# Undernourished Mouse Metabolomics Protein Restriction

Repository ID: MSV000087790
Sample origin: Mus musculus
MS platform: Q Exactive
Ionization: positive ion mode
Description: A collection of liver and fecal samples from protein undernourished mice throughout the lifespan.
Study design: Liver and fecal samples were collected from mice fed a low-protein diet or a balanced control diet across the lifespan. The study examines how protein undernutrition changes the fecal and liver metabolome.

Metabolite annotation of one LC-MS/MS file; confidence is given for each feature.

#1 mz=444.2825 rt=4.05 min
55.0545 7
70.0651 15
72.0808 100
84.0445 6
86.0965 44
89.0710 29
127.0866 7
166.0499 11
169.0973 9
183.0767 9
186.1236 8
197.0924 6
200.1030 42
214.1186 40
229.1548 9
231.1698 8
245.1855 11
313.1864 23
Ion C20H38N5O6+, likely [M+H]+ of C20H37N5O6; structure open.
Fragment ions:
m/z 55.0545 C4H7+
m/z 70.0651 C4H8N+
m/z 72.0808 C4H10N+
m/z 84.0445 C4H6NO+
m/z 86.0965 C5H12N+
m/z 89.0710 C3H9N2O+
m/z 127.0866 C6H11N2O+
m/z 166.0499 C8H8NO3+
m/z 169.0973 C8H13N2O2+
m/z 183.0767 C8H11N2O3+
m/z 186.1236 C8H16N3O2+
m/z 197.0924 C9H13N2O3+
m/z 200.1030 C8H14N3O3+
m/z 214.1186 C9H16N3O3+
m/z 229.1548 C11H21N2O3+
m/z 231.1698 C11H23N2O3+
m/z 245.1855 C12H25N2O3+
m/z 313.1864 C14H25N4O4+

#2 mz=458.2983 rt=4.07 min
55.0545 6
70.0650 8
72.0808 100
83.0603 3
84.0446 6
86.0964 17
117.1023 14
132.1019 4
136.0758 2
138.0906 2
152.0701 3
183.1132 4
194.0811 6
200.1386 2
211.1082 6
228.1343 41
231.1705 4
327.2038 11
Ion C21H40N5O6+, likely [M+H]+ of C21H39N5O6; structure open.
Candidates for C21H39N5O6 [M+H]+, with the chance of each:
CC(C)CC(NC(=O)C(NC(=O)C(CCC(N)=O)NC(=O)C(N)C(C)C)C(C)C)C(=O)O (in silico): 0.07
CCC(C)C(NC(=O)C(NC(=O)C(CCC(N)=O)NC(=O)C(N)C(C)C)C(C)C)C(=O)O (in silico): 0.03
none of these: 0.90
Fragment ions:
m/z 55.0545 C4H7+
m/z 70.0650 C4H8N+
m/z 72.0808 C4H10N+
m/z 84.0446 C4H6NO+
m/z 86.0964 C5H12N+
m/z 117.1023 C5H13N2O+
m/z 132.1019 C6H14NO2+
m/z 183.1132 C9H15N2O2+
m/z 194.0811 C10H12NO3+
m/z 211.1082 C10H15N2O3+
m/z 228.1343 C10H18N3O3+
m/z 231.1705 C11H23N2O3+
m/z 327.2038 C15H27N4O4+

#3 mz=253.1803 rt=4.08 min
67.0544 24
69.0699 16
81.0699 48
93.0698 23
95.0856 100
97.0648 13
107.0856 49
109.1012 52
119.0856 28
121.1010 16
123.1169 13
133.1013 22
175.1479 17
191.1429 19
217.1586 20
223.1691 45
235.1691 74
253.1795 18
Ion formula C15H25O3+; adduct and structure open.
Fragment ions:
m/z 67.0544 C5H7+
m/z 69.0699 C5H9+
m/z 81.0699 C6H9+
m/z 93.0698 C7H9+
m/z 95.0856 C7H11+
m/z 97.0648 C6H9O+
m/z 107.0856 C8H11+
m/z 109.1012 C8H13+
m/z 119.0856 C9H11+
m/z 121.1010 C9H13+
m/z 123.1169 C9H15+
m/z 133.1013 C10H13+
m/z 175.1479 C13H19+
m/z 191.1429 C13H19O+
m/z 217.1586 C15H21O+
m/z 223.1691 C14H23O2+
m/z 235.1691 C15H23O2+
m/z 253.1795 C15H25O3+ precursor

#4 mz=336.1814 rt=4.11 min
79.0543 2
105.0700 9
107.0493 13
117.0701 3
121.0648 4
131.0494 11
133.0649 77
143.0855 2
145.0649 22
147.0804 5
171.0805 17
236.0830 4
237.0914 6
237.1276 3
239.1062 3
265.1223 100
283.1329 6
Ion formula C18H26NO5+; adduct and structure open.
Fragment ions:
m/z 105.0700 C8H9+
m/z 107.0493 C7H7O+
m/z 121.0648 C8H9O+
m/z 131.0494 C9H7O+
m/z 133.0649 C9H9O+
m/z 145.0649 C10H9O+
m/z 147.0804 C10H11O+
m/z 171.0805 C12H11O+
m/z 237.0914 C16H13O2+
m/z 265.1223 C18H17O2+
m/z 283.1329 C18H19O3+

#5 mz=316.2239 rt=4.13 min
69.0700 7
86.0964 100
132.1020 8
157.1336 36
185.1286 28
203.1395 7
Ion C15H30N3O4+, likely [M+H]+ of C15H29N3O4; structure open.
Candidates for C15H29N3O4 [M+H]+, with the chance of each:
Leu-Ala-Leu, CC(C)CC(N)C(=O)NC(C)C(=O)NC(CC(C)C)C(=O)O: 0.13
none of these: 0.87
Fragment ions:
m/z 69.0700 C5H9+
m/z 86.0964 C5H12N+
m/z 132.1020 C6H14NO2+
m/z 157.1336 C8H17N2O+
m/z 185.1286 C9H17N2O2+
m/z 203.1395 C9H19N2O3+

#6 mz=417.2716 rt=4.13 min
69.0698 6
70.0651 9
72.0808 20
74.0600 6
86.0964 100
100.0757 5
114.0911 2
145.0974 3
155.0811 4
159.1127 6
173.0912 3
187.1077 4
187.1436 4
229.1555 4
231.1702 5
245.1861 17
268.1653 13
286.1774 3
Ion C19H37N4O6+, likely [M+H]+ of C19H36N4O6; structure open. Likely class: Polypeptides.
Candidates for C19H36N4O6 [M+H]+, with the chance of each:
CCC(C)C(NC(=O)C(CC(C)C)NC(=O)C(NC(=O)C(C)N)C(C)O)C(=O)O (in silico): 0.07
CCC(C)C(NC(=O)C(NC(=O)C(C)N)C(C)O)C(=O)NC(CC(C)C)C(=O)O (in silico): 0.04
CCC(C)C(NC(=O)C(NC(=O)C(NC(=O)C(C)N)C(C)O)C(C)CC)C(=O)O (in silico): 0.03
none of these: 0.86
Fragment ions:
m/z 69.0698 C5H9+
m/z 70.0651 C4H8N+
m/z 72.0808 C4H10N+
m/z 74.0600 C3H8NO+
m/z 86.0964 C5H12N+
m/z 100.0757 C5H10NO+
m/z 159.1127 C7H15N2O2+
m/z 187.1077 C8H15N2O3+
m/z 229.1555 C11H21N2O3+
m/z 231.1702 C11H23N2O3+
m/z 245.1861 C12H25N2O3+
m/z 268.1653 C13H22N3O3+

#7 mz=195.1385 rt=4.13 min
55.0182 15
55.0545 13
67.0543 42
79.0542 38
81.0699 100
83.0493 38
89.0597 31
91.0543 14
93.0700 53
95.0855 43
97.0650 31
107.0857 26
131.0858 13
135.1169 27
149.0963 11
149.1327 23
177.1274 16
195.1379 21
Ion formula C12H19O2+; adduct and structure open.
Fragment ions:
m/z 55.0182 C3H3O+
m/z 55.0545 C4H7+
m/z 67.0543 C5H7+
m/z 79.0542 C6H7+
m/z 81.0699 C6H9+
m/z 83.0493 C5H7O+
m/z 91.0543 C7H7+
m/z 93.0700 C7H9+
m/z 95.0855 C7H11+
m/z 97.0650 C6H9O+
m/z 107.0857 C8H11+
m/z 131.0858 C10H11+
m/z 135.1169 C10H15+
m/z 149.0963 C10H13O+
m/z 149.1327 C11H17+
m/z 177.1274 C12H17O+
m/z 195.1379 C12H19O2+ precursor

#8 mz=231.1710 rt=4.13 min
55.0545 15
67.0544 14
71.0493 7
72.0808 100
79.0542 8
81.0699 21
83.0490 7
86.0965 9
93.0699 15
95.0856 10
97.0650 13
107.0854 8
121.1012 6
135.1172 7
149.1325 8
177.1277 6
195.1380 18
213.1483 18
Ion C11H23N2O3+, likely [M+H]+ of C11H22N2O3; structure open. Likely class: Carboxylic acids and derivatives.
Fragment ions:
m/z 55.0545 C4H7+
m/z 67.0544 C5H7+
m/z 71.0493 C4H7O+
m/z 72.0808 C4H10N+
m/z 79.0542 C6H7+
m/z 81.0699 C6H9+
m/z 83.0490 C5H7O+
m/z 86.0965 C5H12N+
m/z 93.0699 C7H9+
m/z 95.0856 C7H11+
m/z 97.0650 C6H9O+
m/z 107.0854 C8H11+
m/z 121.1012 C9H13+
m/z 135.1172 C10H15+

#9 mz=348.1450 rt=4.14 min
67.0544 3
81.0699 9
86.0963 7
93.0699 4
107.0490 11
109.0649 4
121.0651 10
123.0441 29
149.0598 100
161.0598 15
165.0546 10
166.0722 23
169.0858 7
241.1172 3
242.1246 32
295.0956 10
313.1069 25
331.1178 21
Ion C18H22NO6+, likely [M+NH4]+ of C18H18O6; structure open. Likely class: Furanoid lignans.
Fragment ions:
m/z 81.0699 C6H9+
m/z 107.0490 C7H7O+
m/z 109.0649 C7H9O+
m/z 121.0651 C8H9O+
m/z 123.0441 C7H7O2+
m/z 149.0598 C9H9O2+
m/z 161.0598 C10H9O2+
m/z 165.0546 C9H9O3+
m/z 169.0858 C9H13O3+
m/z 295.0956 C18H15O4+
m/z 313.1069 C18H17O5+
m/z 331.1178 C18H19O6+

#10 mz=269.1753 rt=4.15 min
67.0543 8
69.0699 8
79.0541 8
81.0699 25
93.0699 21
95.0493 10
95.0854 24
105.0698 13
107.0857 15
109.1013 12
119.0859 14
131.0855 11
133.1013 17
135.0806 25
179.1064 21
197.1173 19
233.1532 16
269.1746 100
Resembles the [M+H-H2O]+ spectrum of FA 18:2;O3 (m/z 311.2217); the precursor differs by -C3H6. That gives C15H25O4+. Treat the relationship as a lead only.
Fragment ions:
m/z 67.0543 C5H7+
m/z 69.0699 C5H9+
m/z 79.0541 C6H7+
m/z 81.0699 C6H9+
m/z 93.0699 C7H9+
m/z 95.0493 C6H7O+
m/z 95.0854 C7H11+
m/z 105.0698 C8H9+
m/z 107.0857 C8H11+
m/z 109.1013 C8H13+
m/z 119.0859 C9H11+
m/z 131.0855 C10H11+
m/z 133.1013 C10H13+
m/z 135.0806 C9H11O+
m/z 233.1532 C15H21O2+
m/z 269.1746 C15H25O4+ precursor

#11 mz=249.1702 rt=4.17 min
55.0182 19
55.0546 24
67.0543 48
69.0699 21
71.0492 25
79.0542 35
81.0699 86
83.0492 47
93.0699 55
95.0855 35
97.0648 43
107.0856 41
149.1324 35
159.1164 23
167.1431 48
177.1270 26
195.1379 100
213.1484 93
Ion C12H25O5+, likely [M+H]+ of C12H24O5; structure open.
Candidates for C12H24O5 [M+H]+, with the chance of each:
O=C(O)CCCCCCCCC(O)C(O)CO (in silico): 0.09
O=C(O)CCCCCCCC(O)C(O)CCO (in silico): 0.03
none of these: 0.88
Fragment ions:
m/z 55.0182 C3H3O+
m/z 55.0546 C4H7+
m/z 67.0543 C5H7+
m/z 69.0699 C5H9+
m/z 71.0492 C4H7O+
m/z 79.0542 C6H7+
m/z 81.0699 C6H9+
m/z 83.0492 C5H7O+
m/z 93.0699 C7H9+
m/z 95.0855 C7H11+
m/z 97.0648 C6H9O+
m/z 107.0856 C8H11+
m/z 149.1324 C11H17+
m/z 159.1164 C12H15+
m/z 167.1431 C11H19O+
m/z 177.1270 C12H17O+
m/z 195.1379 C12H19O2+
m/z 213.1484 C12H21O3+

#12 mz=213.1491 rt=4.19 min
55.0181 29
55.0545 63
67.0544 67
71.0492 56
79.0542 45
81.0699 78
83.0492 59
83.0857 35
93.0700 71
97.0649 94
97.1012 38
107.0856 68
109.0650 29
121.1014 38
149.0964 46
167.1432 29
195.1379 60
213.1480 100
Precursor ion composition C12H21O3+; no structure assigned. May be an in-source fragment of 11.
Fragment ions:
m/z 55.0181 C3H3O+
m/z 55.0545 C4H7+
m/z 67.0544 C5H7+
m/z 71.0492 C4H7O+
m/z 79.0542 C6H7+
m/z 81.0699 C6H9+
m/z 83.0492 C5H7O+
m/z 83.0857 C6H11+
m/z 93.0700 C7H9+
m/z 97.0649 C6H9O+
m/z 97.1012 C7H13+
m/z 107.0856 C8H11+
m/z 109.0650 C7H9O+
m/z 121.1014 C9H13+
m/z 149.0964 C10H13O+
m/z 167.1432 C11H19O+
m/z 195.1379 C12H19O2+
m/z 213.1480 C12H21O3+ precursor
